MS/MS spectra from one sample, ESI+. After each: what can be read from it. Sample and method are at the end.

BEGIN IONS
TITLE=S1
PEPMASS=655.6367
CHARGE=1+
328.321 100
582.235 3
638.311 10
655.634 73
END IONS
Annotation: Composition C40H83N2O4+; not identified further. tR 2.6 min.

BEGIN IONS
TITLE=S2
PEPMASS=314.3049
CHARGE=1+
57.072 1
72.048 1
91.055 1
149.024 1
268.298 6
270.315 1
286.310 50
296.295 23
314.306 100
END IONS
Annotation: Composition C19H40NO2+; not identified further. tR 2.8 min.

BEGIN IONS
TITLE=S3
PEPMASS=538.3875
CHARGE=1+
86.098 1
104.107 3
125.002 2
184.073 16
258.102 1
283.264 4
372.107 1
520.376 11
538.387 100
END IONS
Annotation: Lipid: LPC 19:0 (C27H56NO7P, [M+H]+). tR 2.9 min.

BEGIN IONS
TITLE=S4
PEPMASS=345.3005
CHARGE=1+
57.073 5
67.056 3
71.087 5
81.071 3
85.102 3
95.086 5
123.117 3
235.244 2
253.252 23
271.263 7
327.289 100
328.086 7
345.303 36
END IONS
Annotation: Composition C20H41O4+; not identified further. tR 3.2 min.

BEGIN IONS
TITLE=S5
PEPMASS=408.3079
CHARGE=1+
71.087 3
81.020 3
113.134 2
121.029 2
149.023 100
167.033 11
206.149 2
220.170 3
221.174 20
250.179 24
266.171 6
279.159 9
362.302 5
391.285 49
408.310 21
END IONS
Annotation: Composition C24H42NO4+; not identified further. tR 3.3 min.

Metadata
Study design: Lipidomics of plasma, kidney, sciatic nerve and retina from control (db/m) and diabetic (db/db) mice. The study compares diabetic with control animals within each tissue to look at microvascular complications.
Sample metadata: run type: standard; material: lipid standards
Study: Metabolomics Workbench ST000672 - GNPS - Diabetic Microvascular Plasma/Tissue Comparison (part II)
MassIVE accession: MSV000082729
